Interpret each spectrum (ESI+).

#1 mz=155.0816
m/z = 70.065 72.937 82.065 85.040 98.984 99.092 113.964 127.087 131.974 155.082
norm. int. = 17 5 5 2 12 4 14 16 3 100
annotation = [C4H8N+ loss of C3H3NO2] - [C5H8N+ loss of C2H3NO2] [C3H5N2O+ loss of C4H6O] - [C5H11N2+ loss of C2O2] - [C6H11N2O+ loss of CO] - [precursor]
Identity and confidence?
The ion is C7H11N2O2+. Class: Carboxylic acids and derivatives. Possibly formed in the source. Retention 48 s.

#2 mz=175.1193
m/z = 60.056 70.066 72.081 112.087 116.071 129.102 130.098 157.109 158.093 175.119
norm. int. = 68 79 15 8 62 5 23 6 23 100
annotation = - [C4H8N+] [C4H10N+] [C5H10N3+ loss of CH5NO2] [C5H10NO2+ from *CCCC(N)C(=O)O] - [C5H12N3O+ loss of CH3NO] [C6H13N4O+ loss of H2O] [C6H12N3O2+ loss of NH3] [precursor]
Best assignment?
[M+H]+ of Arginine (C6H14N4O2); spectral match. N=C(N)NCCCC(N)C(=O)O. Retention 48 s.

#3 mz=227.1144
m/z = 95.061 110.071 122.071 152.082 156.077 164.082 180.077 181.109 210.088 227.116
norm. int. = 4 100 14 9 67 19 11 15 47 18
annotation = [C5H7N2+] [C5H8N3+ histidine immonium] [C6H8N3+] [C7H10N3O+ loss of C2H5NO2] [C6H10N3O2+ from *NC(Cc1c[nH]cn1)C(=O)O] [C8H10N3O+ loss of CH5NO2] [C8H10N3O2+ loss of CH5NO] [C8H13N4O+ loss of CH2O2] [C9H12N3O3+ loss of NH3] [precursor]
Best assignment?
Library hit: Carnosine; C9H14N4O3; [M+H]+; NCCC(=O)NC(Cc1c[nH]cn1)C(=O)O. Retention 49 s.

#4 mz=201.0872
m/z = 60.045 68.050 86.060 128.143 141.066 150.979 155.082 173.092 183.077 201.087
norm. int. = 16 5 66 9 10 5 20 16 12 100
annotation = [C2H6NO+] [C4H6N+] [C4H8NO+] - [C6H9N2O2+ loss of C2H4O2] - [C7H11N2O2+ loss of CH2O2] [C7H13N2O3+ loss of CO] [C8H11N2O3+ loss of H2O] [precursor]
Best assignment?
The ion is C8H13N2O4+. Retention 50 s.

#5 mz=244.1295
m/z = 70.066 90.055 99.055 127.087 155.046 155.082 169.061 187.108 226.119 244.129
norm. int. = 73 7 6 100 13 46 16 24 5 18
annotation = [C4H8N+] [C3H8NO2+] [C4H7N2O+] [C6H11N2O+] [C6H7N2O3+ loss of C4H11NO] [C7H11N2O2+ loss of C3H7NO2] [C7H9N2O3+ loss of C3H9NO] [C8H15N2O3+ loss of C2H3NO] [C10H16N3O3+ loss of H2O] [precursor]
What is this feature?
The ion is C10H18N3O4+. Class: Polypeptides. Possibly formed in the source. Retention 51 s.

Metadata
Source: Paenibacillus peoriae
MS platform: Q Exactive
Study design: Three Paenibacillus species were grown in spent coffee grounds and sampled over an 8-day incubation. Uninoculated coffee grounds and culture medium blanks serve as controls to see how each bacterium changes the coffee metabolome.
Extract: methanol-water 4:1
Method: C18 positive mode Q Exactive
Time: 8 days
Treatment: inoculated with Paenibacillus
Material: spent coffee grounds
Project: Paenibacillus in spent coffee grounds
Keywords: Paenibacillus, Coffee, Food
